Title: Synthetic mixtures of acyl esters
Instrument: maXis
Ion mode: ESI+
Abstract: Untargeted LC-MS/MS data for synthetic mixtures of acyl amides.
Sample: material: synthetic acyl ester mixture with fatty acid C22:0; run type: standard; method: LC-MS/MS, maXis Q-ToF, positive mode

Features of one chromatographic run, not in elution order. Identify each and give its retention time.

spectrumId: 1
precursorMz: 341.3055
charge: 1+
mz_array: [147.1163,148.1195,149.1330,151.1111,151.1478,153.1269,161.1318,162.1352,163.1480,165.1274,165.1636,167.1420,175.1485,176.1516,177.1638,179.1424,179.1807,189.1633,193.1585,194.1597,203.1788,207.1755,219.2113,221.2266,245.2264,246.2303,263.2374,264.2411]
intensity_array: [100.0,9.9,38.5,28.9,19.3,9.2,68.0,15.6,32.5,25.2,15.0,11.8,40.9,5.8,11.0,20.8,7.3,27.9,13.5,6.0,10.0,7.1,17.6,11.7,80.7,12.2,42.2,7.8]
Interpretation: Likely formula C21H40O3 ([M+H]+, ion C21H41O3+). Likely class: Fatty Acyls. Retention time: 4.7 min.
Chance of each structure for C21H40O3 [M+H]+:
- 12-propan-2-yloxyoctadec-9-enoic acid, CCCCCCC(CC=CCCCCCCCC(=O)O)OC(C)C: 0.10
- something else: 0.90

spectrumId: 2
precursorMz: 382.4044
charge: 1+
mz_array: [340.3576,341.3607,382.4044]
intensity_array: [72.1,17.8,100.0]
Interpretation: Composition C25H52NO+; not identified further. Retention time: 6.9 min.

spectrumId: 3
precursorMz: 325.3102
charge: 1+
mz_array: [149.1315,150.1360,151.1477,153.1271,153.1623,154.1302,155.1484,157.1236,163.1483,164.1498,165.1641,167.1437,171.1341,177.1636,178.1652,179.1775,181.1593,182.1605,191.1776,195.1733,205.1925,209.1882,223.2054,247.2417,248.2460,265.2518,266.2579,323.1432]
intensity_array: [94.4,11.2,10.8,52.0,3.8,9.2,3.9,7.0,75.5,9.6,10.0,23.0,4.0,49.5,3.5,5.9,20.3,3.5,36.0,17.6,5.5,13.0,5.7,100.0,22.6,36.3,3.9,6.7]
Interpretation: Likely formula C21H40O2 ([M+H]+, ion C21H41O2+). Likely class: Fatty Acyls. Retention time: 5.0 min.

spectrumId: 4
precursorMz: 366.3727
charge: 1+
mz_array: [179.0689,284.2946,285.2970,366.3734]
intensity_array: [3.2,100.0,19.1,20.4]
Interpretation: Composition C24H48NO+; not identified further. Retention time: 6.2 min.
Chance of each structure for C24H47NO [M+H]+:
- N-cyclohexyloctadecanamide, CCCCCCCCCCCCCCCCCC(=O)NC1CCCCC1: 0.23
- N-(3-ethylcyclobutyl)octadecanamide, CCCCCCCCCCCCCCCCCC(=O)NC1CC(CC)C1: 0.05
- something else: 0.72

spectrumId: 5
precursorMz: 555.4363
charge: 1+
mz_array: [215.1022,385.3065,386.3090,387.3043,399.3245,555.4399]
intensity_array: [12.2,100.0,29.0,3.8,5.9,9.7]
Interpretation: Level 4: C30H54F3N6+. Retention time: 8.2 min.

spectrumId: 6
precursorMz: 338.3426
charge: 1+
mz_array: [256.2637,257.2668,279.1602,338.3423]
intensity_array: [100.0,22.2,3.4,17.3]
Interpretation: Composition C22H44NO+; not identified further. Retention time: 5.6 min.
Chance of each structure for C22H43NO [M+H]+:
- N-cyclohexylhexadecanamide, CCCCCCCCCCCCCCCC(=O)NC1CCCCC1: 0.35
- something else: 0.65

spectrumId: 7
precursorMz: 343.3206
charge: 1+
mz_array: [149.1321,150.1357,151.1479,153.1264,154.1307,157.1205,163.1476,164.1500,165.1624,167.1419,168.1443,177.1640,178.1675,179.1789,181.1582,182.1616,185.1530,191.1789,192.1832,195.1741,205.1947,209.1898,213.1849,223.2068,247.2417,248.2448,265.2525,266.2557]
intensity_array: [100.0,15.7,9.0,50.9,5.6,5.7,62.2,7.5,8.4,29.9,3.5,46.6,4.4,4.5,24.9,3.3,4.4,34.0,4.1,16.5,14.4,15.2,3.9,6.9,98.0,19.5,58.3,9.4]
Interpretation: Likely formula C21H42O3 ([M+H]+, ion C21H43O3+). Retention time: 5.0 min.

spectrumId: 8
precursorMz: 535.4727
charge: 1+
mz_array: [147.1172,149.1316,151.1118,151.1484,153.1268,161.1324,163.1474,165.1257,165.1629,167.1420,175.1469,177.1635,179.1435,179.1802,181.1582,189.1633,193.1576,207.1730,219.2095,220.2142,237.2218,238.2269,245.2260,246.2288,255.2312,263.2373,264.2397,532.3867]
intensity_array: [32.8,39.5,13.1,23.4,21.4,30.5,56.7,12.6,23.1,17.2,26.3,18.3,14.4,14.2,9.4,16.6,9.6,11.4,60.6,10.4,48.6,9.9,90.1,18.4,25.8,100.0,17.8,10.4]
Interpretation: Composition C34H63O4+; not identified further. Likely class: Fatty Acyls. Retention time: 6.6 min.

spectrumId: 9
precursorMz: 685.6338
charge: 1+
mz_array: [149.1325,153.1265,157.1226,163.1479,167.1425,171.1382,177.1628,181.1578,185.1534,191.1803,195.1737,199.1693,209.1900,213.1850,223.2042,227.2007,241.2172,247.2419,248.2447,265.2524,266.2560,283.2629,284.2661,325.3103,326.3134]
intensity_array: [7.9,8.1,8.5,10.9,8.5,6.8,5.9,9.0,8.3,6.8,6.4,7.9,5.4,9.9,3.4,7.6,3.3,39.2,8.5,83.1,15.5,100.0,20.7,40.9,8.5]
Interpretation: Composition C42H85O6+; not identified further. Likely class: Fatty Acyls. Retention time: 5.0 min.

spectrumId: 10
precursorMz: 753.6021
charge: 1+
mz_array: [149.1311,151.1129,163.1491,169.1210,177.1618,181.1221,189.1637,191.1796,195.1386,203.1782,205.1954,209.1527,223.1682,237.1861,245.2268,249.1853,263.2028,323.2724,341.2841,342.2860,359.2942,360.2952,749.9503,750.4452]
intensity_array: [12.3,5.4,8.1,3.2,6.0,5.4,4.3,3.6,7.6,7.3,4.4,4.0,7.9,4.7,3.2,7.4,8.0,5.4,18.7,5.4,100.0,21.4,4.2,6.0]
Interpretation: Composition C48H81O6+; not identified further. Likely class: Steroids and steroid derivatives. Retention time: 3.1 min.

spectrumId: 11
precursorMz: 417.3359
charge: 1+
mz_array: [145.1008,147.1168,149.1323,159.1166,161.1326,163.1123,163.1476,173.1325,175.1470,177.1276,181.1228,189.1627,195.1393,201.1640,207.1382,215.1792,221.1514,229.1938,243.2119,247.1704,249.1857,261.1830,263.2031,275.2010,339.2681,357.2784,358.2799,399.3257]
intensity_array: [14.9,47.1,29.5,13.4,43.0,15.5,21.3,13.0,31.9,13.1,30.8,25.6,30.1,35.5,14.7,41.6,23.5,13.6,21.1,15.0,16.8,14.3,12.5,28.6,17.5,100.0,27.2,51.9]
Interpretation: Level 3: related to the [M+H-H2O]+ ion of a known compound, CC(CCC(=O)O)C1CCC2C3CCC4C(O)C(O)CCC4(C)C3CCC12C, with +C3H6 (+42.0470 Da). (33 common, 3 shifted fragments) Ion formula C27H45O3+. The link is tentative. Retention time: 3.7 min.

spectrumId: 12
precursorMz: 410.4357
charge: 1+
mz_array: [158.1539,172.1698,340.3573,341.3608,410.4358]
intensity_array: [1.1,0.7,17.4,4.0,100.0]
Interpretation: Likely formula C27H55NO ([M+H]+, ion C27H56NO+). Retention time: 7.4 min.
Chance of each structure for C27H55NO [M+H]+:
- N-[(2R)-2-methylbutyl]docosanamide, CCCCCCCCCCCCCCCCCCCCCC(=O)NCC(C)CC: 0.14
- N-pentyldocosanamide, CCCCCCCCCCCCCCCCCCCCCC(=O)NCCCCC: 0.08
- CCCCCCCCCCCCCCCCCCCCCC(=O)NCCC(C)C (in silico): 0.04
- something else: 0.74
